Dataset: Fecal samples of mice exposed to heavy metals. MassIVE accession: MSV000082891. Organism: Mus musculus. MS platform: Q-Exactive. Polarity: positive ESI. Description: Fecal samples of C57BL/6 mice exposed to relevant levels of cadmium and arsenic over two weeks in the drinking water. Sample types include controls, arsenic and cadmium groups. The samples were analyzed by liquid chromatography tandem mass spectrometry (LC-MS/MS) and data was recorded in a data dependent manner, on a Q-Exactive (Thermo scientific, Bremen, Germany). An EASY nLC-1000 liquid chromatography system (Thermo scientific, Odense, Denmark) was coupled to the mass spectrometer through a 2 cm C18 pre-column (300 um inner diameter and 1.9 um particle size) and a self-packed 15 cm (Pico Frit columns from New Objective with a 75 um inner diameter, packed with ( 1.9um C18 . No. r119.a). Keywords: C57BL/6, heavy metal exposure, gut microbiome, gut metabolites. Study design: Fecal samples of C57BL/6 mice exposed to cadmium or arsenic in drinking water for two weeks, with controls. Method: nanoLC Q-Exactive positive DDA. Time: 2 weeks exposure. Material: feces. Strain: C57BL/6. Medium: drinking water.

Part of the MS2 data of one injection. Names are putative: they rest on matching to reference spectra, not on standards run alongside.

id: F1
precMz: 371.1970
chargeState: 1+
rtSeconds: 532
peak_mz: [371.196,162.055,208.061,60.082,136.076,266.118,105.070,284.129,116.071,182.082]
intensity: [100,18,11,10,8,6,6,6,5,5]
label: ["C21H27N2O4+ precursor","C9H8NO2+","C10H10NO4+ (C11H17N lost)","C3H10N+","C8H10NO+","C17H16NO2+ (C4H11NO2 lost)","C8H9+","C17H18NO3+ (C4H9NO lost)","C5H10NO2+","C9H12NO3+ (C12H15NO lost)"]
Interpretation: C21H27N2O4+; most likely C21H27N2O4 as [M]+. No structure assigned. (p = 0.83).
Chance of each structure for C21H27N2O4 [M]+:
  C[N+](C)(C)C(Cc1ccccc1)C(=O)NC(Cc1ccc(O)cc1)C(=O)O (in silico) (0.21)
  other (0.79)

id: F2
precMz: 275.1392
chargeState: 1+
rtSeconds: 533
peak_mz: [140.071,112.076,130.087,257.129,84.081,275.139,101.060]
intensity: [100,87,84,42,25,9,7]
label: ["C7H10NO2+ (C8H9NO lost)","C6H10NO+ (C9H9NO2 lost)","C6H12NO2+ (C9H7NO lost)","C15H17N2O2+ (H2O lost)","C5H10N+ (C10H9NO3 lost)","C15H19N2O3+ precursor","C5H9O2+ (C10H10N2O lost)"]
Interpretation: C15H19N2O3+; most likely C15H18N2O3 as [M+H]+. No structure assigned. (p = 0.96).
Chance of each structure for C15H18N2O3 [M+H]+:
  O=C(O)CCCCNCC(=O)c1c[nH]c2ccccc12 (in silico) (0.10)
  other (0.90)

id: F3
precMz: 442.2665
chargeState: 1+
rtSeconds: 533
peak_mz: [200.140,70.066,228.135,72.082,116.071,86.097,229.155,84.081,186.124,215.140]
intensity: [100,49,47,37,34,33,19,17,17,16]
label: ["C9H18N3O2+","C4H8N+","C10H18N3O3+","C4H10N+","C5H10NO2+","C5H12N+","C11H21N2O3+","C5H10N+","C8H16N3O2+","C10H19N2O3+"]
Interpretation: C20H36N5O6+; most likely C20H35N5O6 as [M+H]+. No structure assigned. (p = 0.97)

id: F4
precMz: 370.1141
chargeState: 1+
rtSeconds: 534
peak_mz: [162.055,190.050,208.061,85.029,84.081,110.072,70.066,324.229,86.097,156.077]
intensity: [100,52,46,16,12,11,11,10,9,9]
label: ["C9H8NO2+","C10H8NO3+ (C6H12O6 lost)","C10H10NO4+ (C6H10O5 lost)","C4H5O2+","C5H10N+",null,"C4H8N+",null,"C5H12N+",null]
Interpretation: C16H20NO9+; most likely C16H19NO9 as [M+H]+. No structure assigned. (p = 0.98).
Chance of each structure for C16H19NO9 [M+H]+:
  7-hydroxy-2-oxindole-3-acetic acid beta-glucoside, O=C(O)CC1C(=O)Nc2c(OC3OC(CO)C(O)C(O)C3O)cccc21 (0.19)
  other (0.81)

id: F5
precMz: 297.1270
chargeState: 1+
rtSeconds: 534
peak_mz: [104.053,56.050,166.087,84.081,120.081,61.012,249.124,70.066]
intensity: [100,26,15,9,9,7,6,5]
label: ["C4H10NS+ from *C(N)CCSC","C3H6N+","C9H12NO2+ from *NC(Cc1ccccc1)C(=O)O","C5H10N+","C8H10N+ phenylalanine immonium","C2H5S+","C13H17N2O3+ (CH4S lost)","C4H8N+"]
Interpretation: Level 2: H-Met-Phe-OH | C14H20N2O3S | [M+H]+ | CSCCC(N)C(=O)NC(Cc1ccccc1)C(=O)O

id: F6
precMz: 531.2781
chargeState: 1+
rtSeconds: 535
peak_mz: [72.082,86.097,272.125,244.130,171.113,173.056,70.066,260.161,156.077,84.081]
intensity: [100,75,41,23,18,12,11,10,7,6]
label: ["C4H10N+","C5H12N+","C11H18N3O5+","C10H18N3O4+","C8H15N2O2+","C6H9N2O4+","C4H8N+","C11H22N3O4+","C6H10N3O2+","C5H10N+"]
Interpretation: Ion formula C22H39N6O9+; adduct and structure open. Class: Carboxylic acids and derivatives. (p = 0.93)

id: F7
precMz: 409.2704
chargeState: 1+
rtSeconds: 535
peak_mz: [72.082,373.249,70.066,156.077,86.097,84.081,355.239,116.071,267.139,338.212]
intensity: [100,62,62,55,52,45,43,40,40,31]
label: ["C4H10N+","C22H33N2O3+ (2 H2O lost)","C4H8N+",null,"C5H12N+","C5H10N+","C22H31N2O2+ (3 H2O lost)","C5H10NO2+",null,"C22H28NO2+ (H9NO3 lost)"]
Interpretation: C22H37N2O5+; most likely C22H36N2O5 as [M+H]+. No structure assigned. (p = 0.81)

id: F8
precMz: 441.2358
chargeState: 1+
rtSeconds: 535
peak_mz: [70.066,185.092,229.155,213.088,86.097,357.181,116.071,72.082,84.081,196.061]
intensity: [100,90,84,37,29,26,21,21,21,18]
label: ["C4H8N+","C8H13N2O3+","C11H21N2O3+","C9H13N2O4+","C5H12N+",null,"C5H10NO2+","C4H10N+","C5H10N+","C9H10NO4+"]
Interpretation: C20H33N4O7+; most likely C20H32N4O7 as [M+H]+. No structure assigned. (p = 0.99)

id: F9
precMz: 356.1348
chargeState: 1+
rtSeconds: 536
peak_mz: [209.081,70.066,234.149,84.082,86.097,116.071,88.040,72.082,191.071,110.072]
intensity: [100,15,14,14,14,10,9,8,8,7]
label: ["C11H13O4+ (C5H9NO4 lost)","C4H8N+","C14H20NO2+ (C2H2O6 lost)","C5H10N+","C5H12N+","C5H10NO2+","C3H6NO2+","C4H10N+","C11H11O3+ (C5H11NO5 lost)",null]
Interpretation: C16H22NO8+; most likely C16H21NO8 as [M+H]+. No structure assigned. Class: Carboxylic acids and derivatives. (p = 0.95)

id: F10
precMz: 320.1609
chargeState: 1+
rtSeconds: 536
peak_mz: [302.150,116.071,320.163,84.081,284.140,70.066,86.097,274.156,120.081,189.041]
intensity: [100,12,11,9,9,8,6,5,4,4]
label: ["C16H20N3O3+ (H2O lost)","C5H10NO2+","C16H22N3O4+ precursor","C5H10N+","C16H18N3O2+ (2 H2O lost)","C4H8N+","C5H12N+","C15H20N3O2+ (CH2O2 lost)","C8H10N+",null]
Interpretation: C16H22N3O4+; most likely C16H21N3O4 as [M+H]+. No structure assigned. (p = 0.91).
Chance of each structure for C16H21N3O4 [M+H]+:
  Gly-Phe-Pro, NCC(=O)NC(Cc1ccccc1)C(=O)N1CCCC1C(=O)O (0.35)
  Phe-Gly-Pro, NC(Cc1ccccc1)C(=O)NCC(=O)N1CCCC1C(=O)O (0.08)
  other (0.57)

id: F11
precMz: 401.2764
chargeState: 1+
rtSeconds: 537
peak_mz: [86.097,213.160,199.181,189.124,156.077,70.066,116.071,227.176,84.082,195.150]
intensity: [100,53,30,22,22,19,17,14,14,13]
label: ["C5H12N+","C11H21N2O2+ (C8H16N2O3 lost)","C11H23N2O+","C8H17N2O3+","C6H10N3O2+","C4H8N+","C5H10NO2+","C12H23N2O2+ (C7H14N2O3 lost)","C5H10N+","C11H19N2O+"]
Interpretation: C19H37N4O5+; most likely C19H36N4O5 as [M+H]+. No structure assigned. (p = 0.98)

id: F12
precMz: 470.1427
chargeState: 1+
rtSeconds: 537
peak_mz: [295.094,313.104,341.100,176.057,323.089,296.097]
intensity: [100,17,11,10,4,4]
label: [null,null,"C15H13N6O4+ (C5H7NO3 lost)",null,null,null]
Interpretation: C20H20N7O7+; most likely C20H19N7O7 as [M+H]+. No structure assigned. Class: Carboxylic acids and derivatives. (p = 0.98).
Chance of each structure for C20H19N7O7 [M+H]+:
  N=c1nc(O)c2nc(CN(C=O)c3ccc(C(=O)NC(CCC(=O)O)C(=O)O)cc3)cnc2[nH]1 (0.45)
  other (0.55)

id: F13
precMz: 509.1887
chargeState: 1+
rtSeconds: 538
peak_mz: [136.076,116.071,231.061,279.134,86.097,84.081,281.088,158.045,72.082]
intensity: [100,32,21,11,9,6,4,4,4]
label: ["C8H10NO+","C5H10NO2+","C8H11N2O6+","C14H19N2O4+","C5H12N+","C5H10N+",null,"C6H8NO4+","C4H10N+"]
Interpretation: C22H29N4O10+; most likely C22H28N4O10 as [M+H]+. No structure assigned. (p = 0.97).
Chance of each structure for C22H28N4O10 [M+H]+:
  NC(CC(=O)O)C(=O)NC(CC(=O)O)C(=O)NC(Cc1ccc(O)cc1)C(=O)N1CCCC1C(=O)O (in silico) (0.22)
  other (0.78)

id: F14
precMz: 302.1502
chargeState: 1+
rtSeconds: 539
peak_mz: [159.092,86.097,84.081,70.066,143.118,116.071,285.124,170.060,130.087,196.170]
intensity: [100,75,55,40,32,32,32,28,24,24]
label: ["C10H11N2+ (C6H9NO3 lost)","C5H12N+","C5H10N+","C4H8N+","C7H15N2O+ (C9H5NO2 lost)","C5H10NO2+ (C11H10N2O lost)","C16H17N2O3+ (NH3 lost)","C11H8NO+ (C5H12N2O2 lost)","C6H12NO2+ (C10H8N2O lost)",null]
Interpretation: Ion formula C16H20N3O3+; adduct and structure open. Class: Carboxylic acids and derivatives. (p = 1.00)

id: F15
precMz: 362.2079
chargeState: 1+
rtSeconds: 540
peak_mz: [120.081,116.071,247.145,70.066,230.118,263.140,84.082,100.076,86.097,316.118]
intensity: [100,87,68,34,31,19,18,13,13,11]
label: ["C8H10N+","C5H10NO2+","C14H19N2O2+ (C5H9NO2 lost)","C4H8N+","C14H16NO2+ (C5H12N2O2 lost)","C14H19N2O3+ (C5H9NO lost)","C5H10N+","C5H10NO+","C5H12N+",null]
Interpretation: C19H28N3O4+; most likely C19H27N3O4 as [M+H]+. No structure assigned. Class: Carboxylic acids and derivatives. (p = 0.97).
Chance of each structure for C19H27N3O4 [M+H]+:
  NCCCCC(=O)NC(Cc1ccccc1)C(=O)N1CCCC1C(=O)O (in silico) (0.17)
  Val-Phe-Pro, CC(C)C(N)C(=O)NC(Cc1ccccc1)C(=O)N1CCCC1C(=O)O (0.04)
  other (0.79)

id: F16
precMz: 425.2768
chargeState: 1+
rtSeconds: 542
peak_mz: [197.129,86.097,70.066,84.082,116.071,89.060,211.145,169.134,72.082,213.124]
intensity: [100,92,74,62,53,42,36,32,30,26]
label: ["C10H17N2O2+","C5H12N+","C4H8N+","C5H10N+","C5H10NO2+",null,"C11H19N2O2+","C9H17N2O+","C4H10N+","C10H17N2O3+"]
Interpretation: C21H37N4O5+; most likely C21H36N4O5 as [M+H]+. No structure assigned. (p = 0.98)

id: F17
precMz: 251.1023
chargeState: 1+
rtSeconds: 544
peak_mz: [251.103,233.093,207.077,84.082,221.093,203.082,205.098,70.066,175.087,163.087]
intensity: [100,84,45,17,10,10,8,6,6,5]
label: ["C12H15N2O4+ precursor","C12H13N2O3+ (H2O lost)","C10H11N2O3+ (C2H4O lost)","C5H10N+ (C7H5NO4 lost)","C11H13N2O3+ (CH2O lost)","C11H11N2O2+ (CH4O2 lost)","C11H13N2O2+ (CH2O2 lost)","C4H8N+ (C8H7NO4 lost)","C10H11N2O+ (C2H4O3 lost)","C9H11N2O+ (C3H4O3 lost)"]
Interpretation: Ion formula C12H15N2O4+; adduct and structure open. (p = 0.96)

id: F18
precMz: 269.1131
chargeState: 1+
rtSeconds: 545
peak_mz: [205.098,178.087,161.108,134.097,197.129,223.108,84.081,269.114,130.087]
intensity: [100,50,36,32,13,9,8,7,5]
label: ["C11H13N2O2+ (CH2O2 + H2O lost)","C10H12NO2+ (C2H5NO3 lost)","C10H13N2+ (C2H4O5 lost)","C9H12N+ (C3H5NO5 lost)","C10H17N2O2+ (C2O3 lost)","C11H15N2O3+ (CH2O2 lost)","C5H10N+ (C7H7NO5 lost)","C12H17N2O5+ precursor","C6H12NO2+ (C6H5NO3 lost)"]
Interpretation: C12H17N2O5+; most likely C12H16N2O5 as [M+H]+. No structure assigned. (p = 0.99).
Chance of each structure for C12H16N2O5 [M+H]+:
  NC(CCCCn1c(C=O)ccc1C(=O)O)C(=O)O (in silico) (0.18)
  other (0.82)

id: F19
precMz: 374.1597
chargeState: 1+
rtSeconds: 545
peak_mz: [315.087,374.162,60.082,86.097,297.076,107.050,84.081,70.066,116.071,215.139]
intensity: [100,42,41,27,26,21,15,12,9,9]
label: ["C17H15O6+ (C3H9N lost)","C20H24NO6+ precursor","C3H10N+","C5H12N+","C17H13O5+ (C3H11NO lost)","C7H7O+","C5H10N+","C4H8N+","C5H10NO2+",null]
Interpretation: Ion formula C20H24NO6+; adduct and structure open. (p = 0.92)

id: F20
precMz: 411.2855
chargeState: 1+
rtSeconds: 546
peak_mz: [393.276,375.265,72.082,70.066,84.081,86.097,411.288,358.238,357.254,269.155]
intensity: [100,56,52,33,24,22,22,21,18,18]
label: ["C22H37N2O4+ (H2O lost)","C22H35N2O3+ (2 H2O lost)","C4H10N+","C4H8N+","C5H10N+","C5H12N+","C22H39N2O5+ precursor","C22H32NO3+ (2 H2O + NH3 lost)","C22H33N2O2+ (3 H2O lost)",null]
Interpretation: Ion formula C22H39N2O5+; adduct and structure open. (p = 0.96)

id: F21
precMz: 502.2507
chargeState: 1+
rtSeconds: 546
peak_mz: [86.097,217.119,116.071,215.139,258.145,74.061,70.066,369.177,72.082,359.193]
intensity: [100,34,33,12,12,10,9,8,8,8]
label: ["C5H12N+","C9H17N2O4+","C5H10NO2+","C10H19N2O3+","C11H20N3O4+","C3H8NO+","C4H8N+","C16H25N4O6+ (C5H11NO3 lost)","C4H10N+","C15H27N4O6+ (C6H9NO3 lost)"]
Interpretation: C21H36N5O9+; most likely C21H35N5O9 as [M+H]+. No structure assigned. Class: Polypeptides. (p = 0.99)

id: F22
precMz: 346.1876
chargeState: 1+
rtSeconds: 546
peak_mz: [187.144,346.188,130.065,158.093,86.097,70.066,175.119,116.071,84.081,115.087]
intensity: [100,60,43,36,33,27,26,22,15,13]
label: ["C9H19N2O2+ (C8H5N3O lost)","C17H24N5O3+ precursor","C9H8N+","C6H12N3O2+ (C11H12N2O lost)","C5H12N+","C4H8N+","C6H15N4O2+ (C11H9NO lost)","C5H10NO2+","C5H10N+","C5H11N2O+"]
Interpretation: C17H24N5O3+; most likely C17H23N5O3 as [M+H]+. No structure assigned. (p = 0.83).
Chance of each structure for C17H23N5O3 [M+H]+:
  N=C(N)NCCCC(NC(=O)CCc1c[nH]c2ccccc12)C(=O)O (in silico) (0.19)
  other (0.81)

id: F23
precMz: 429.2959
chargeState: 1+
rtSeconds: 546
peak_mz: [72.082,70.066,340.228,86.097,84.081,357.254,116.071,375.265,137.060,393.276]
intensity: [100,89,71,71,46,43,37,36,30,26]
label: ["C4H10N+","C4H8N+","C22H30NO2+ (H11NO4 lost)","C5H12N+","C5H10N+","C22H33N2O2+ (H8O4 lost)","C5H10NO2+","C22H35N2O3+ (3 H2O lost)","C8H9O2+","C22H37N2O4+ (2 H2O lost)"]
Interpretation: C22H41N2O6+; most likely C22H40N2O6 as [M+H]+. No structure assigned. (p = 0.91)

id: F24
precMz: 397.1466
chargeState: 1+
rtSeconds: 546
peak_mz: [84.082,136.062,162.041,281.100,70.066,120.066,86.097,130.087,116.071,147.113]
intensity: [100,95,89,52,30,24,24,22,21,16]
label: ["C5H10N+","C5H6N5+","C6H4N5O+","C10H13N6O4+ (C5H8O3 lost)","C4H8N+","C4H10NO3+","C5H12N+","C6H12NO2+","C5H10NO2+","C6H15N2O2+"]
Interpretation: C15H21N6O7+; most likely C15H20N6O7 as [M+H]+. No structure assigned. Class: Purine nucleosides. (p = 0.97).
Chance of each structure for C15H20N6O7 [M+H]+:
  CC(O)C(NC(=O)Nc1ncnc2c1ncn2C1CC(O)C(CO)O1)C(=O)O (in silico) (0.22)
  other (0.78)

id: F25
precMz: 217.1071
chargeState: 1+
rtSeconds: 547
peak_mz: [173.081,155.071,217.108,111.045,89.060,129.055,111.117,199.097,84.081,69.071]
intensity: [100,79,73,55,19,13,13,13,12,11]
label: ["C8H13O4+ (C2H4O lost)","C8H11O3+ (C2H6O2 lost)","C10H17O5+ precursor","C6H7O2+ (C4H10O3 lost)","C4H9O2+ (C6H8O3 lost)","C6H9O3+ (C4H8O2 lost)","C8H15+ (C2H2O5 lost)","C10H15O4+ (H2O lost)",null,"C5H9+ (C5H8O5 lost)"]
Interpretation: Level 4: C10H17O5+.

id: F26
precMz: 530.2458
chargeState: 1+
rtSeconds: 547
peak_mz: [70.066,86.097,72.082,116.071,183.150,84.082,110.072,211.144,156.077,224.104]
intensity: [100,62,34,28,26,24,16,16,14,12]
label: ["C4H8N+","C5H12N+","C4H10N+","C5H10NO2+","C10H19N2O+","C5H10N+","C5H8N3+","C11H19N2O2+","C6H10N3O2+","C10H14N3O3+"]
Interpretation: C22H36N5O10+; most likely C22H35N5O10 as [M+H]+. No structure assigned. Class: Polypeptides. (p = 0.94)

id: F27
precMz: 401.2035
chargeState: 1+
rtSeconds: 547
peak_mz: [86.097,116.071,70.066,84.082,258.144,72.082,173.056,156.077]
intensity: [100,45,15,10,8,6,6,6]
label: ["C5H12N+","C5H10NO2+","C4H8N+","C5H10N+","C11H20N3O4+ (C6H9NO3 lost)","C4H10N+","C6H9N2O4+","C6H10N3O2+"]
Interpretation: C17H29N4O7+; most likely C17H28N4O7 as [M+H]+. No structure assigned. (p = 0.98)

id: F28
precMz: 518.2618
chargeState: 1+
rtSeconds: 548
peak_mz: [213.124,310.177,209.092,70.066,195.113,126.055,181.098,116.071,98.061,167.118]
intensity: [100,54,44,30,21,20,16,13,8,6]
label: ["C10H17N2O3+","C15H24N3O4+","C10H13N2O3+","C4H8N+","C10H15N2O2+","C6H8NO2+","C9H13N2O2+","C5H10NO2+","C5H8NO+","C9H15N2O+"]
Interpretation: C25H36N5O7+; most likely C25H35N5O7 as [M+H]+. No structure assigned. (p = 0.99)

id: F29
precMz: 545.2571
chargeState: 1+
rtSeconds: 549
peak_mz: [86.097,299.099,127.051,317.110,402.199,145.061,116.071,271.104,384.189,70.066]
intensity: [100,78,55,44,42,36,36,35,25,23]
label: ["C5H12N+",null,"C5H7N2O2+","C11H17N4O7+","C16H28N5O7+ (C6H9NO3 lost)","C5H9N2O3+","C5H10NO2+",null,null,"C4H8N+"]
Interpretation: C22H37N6O10+; most likely C22H36N6O10 as [M+H]+. No structure assigned. (p = 0.97)

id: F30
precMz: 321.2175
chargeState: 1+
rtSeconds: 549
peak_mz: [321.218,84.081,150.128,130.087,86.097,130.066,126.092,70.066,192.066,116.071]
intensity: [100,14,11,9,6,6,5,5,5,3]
label: ["C18H29N2O3+ precursor","C5H10N+","C10H16N+ (C8H13NO3 lost)","C6H12NO2+ (C12H17NO lost)","C5H12N+","C9H8N+ (C9H21NO3 lost)","C7H12NO+ (C11H17NO2 lost)","C4H8N+","C10H10NO3+ (C8H19N lost)","C5H10NO2+"]
Interpretation: Level 4: C18H28N2O3 | [M+H]+.

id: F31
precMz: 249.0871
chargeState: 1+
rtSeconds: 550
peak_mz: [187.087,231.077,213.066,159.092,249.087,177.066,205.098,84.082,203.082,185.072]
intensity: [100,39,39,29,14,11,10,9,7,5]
label: ["C11H11N2O+ (CH2O3 lost)","C12H11N2O3+ (H2O lost)","C12H9N2O2+ (2 H2O lost)","C10H11N2+ (C2H2O4 lost)","C12H13N2O4+ precursor","C9H9N2O2+ (C3H4O2 lost)","C11H13N2O2+ (CO2 lost)",null,"C11H11N2O2+ (CH2O2 lost)","C11H9N2O+ (CH2O2 + H2O lost)"]
Interpretation: C12H13N2O4+; most likely C12H12N2O4 as [M+H]+. No structure assigned. (p = 0.91)

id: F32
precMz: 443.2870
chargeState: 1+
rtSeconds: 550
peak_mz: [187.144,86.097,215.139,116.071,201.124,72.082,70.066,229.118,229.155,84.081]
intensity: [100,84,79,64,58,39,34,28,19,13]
label: ["C9H19N2O2+","C5H12N+","C10H19N2O3+","C5H10NO2+","C9H17N2O3+","C4H10N+","C4H8N+","C10H17N2O4+","C11H21N2O3+","C5H10N+"]
Interpretation: C21H39N4O6+; most likely C21H38N4O6 as [M+H]+. No structure assigned. (p = 0.95).
Chance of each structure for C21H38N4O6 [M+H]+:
  CCC(C)C(NC(=O)C(N)C(C)O)C(=O)NC(C(=O)N1CCCC1C(=O)O)C(C)CC (in silico) (0.07)
  CCC(C)C(NC(=O)C(N)C(C)O)C(=O)NC(CC(C)C)C(=O)N1CCCC1C(=O)O (in silico) (0.04)
  other (0.89)

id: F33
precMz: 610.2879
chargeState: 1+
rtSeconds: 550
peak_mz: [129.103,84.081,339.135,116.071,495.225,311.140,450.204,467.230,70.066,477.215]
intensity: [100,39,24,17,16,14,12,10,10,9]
label: ["C6H13N2O+","C5H10N+","C19H19N2O4+","C5H10NO2+","C26H31N4O6+ (C5H9NO2 lost)","C18H19N2O3+","C25H28N3O5+ (C6H12N2O3 lost)","C25H31N4O5+ (C6H9NO3 lost)","C4H8N+","C26H29N4O5+ (C5H11NO3 lost)"]
Interpretation: C31H40N5O8+; most likely C31H39N5O8 as [M+H]+. No structure assigned. Class: Carboxylic acids and derivatives. (p = 0.98)

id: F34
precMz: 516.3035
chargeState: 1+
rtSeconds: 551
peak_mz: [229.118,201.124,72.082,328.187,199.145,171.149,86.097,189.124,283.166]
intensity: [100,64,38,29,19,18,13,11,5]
label: ["C10H17N2O4+","C9H17N2O3+","C4H10N+","C15H26N3O5+ (C8H16N2O3 lost)","C10H19N2O2+","C9H19N2O+","C5H12N+","C8H17N2O3+","C14H23N2O4+"]
Interpretation: C23H42N5O8+; most likely C23H41N5O8 as [M+H]+. No structure assigned. Class: Carboxylic acids and derivatives. (p = 0.99)

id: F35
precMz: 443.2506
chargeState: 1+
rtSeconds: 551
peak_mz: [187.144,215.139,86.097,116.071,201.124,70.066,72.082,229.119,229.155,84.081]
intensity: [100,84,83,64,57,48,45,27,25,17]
label: ["C9H19N2O2+","C10H19N2O3+","C5H12N+","C5H10NO2+","C9H17N2O3+","C4H8N+","C4H10N+","C10H17N2O4+","C11H21N2O3+","C5H10N+"]
Interpretation: C20H35N4O7+; most likely C20H34N4O7 as [M+H]+. No structure assigned. (p = 0.96)

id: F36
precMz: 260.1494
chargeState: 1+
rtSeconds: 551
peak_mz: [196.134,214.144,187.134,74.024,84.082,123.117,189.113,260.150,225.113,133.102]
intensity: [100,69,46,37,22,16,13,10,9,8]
label: ["C11H18NO2+ (CH2O2 + H2O lost)","C11H20NO3+ (CH2O2 lost)","C10H19O3+ (C2H3NO2 lost)","C2H4NO2+ (C10H18O3 lost)","C5H10N+ (C7H12O5 lost)","C9H15+ (C3H7NO5 lost)","C9H17O4+ (C3H5NO lost)","C12H22NO5+ precursor","C12H17O4+ (H2O + NH3 lost)","C10H13+ (C2H9NO5 lost)"]
Interpretation: C12H22NO5+; most likely C12H21NO5 as [M+H]+. No structure assigned. (p = 0.95)

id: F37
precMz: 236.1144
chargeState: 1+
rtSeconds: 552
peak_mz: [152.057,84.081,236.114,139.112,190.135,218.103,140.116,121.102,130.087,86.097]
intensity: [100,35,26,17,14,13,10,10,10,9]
label: ["C5H6N5O+ (C5H8O lost)","C5H10N+ (C5H4N4O2 lost)","C10H14N5O2+ precursor",null,null,"C10H12N5O+ (H2O lost)",null,null,"C6H12NO2+ (C4H2N4 lost)",null]
Interpretation: C10H14N5O2+; most likely C10H13N5O2 as [M+H]+. No structure assigned. (p = 0.92)

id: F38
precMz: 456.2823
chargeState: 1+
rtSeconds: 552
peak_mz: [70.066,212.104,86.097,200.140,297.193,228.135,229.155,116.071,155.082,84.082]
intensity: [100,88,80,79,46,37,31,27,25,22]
label: ["C4H8N+","C9H14N3O3+","C5H12N+","C9H18N3O2+","C14H25N4O3+ (C7H13NO3 lost)","C10H18N3O3+","C11H21N2O3+","C5H10NO2+","C7H11N2O2+","C5H10N+"]
Interpretation: C21H38N5O6+; most likely C21H37N5O6 as [M+H]+. No structure assigned. Class: Polypeptides. (p = 0.95)
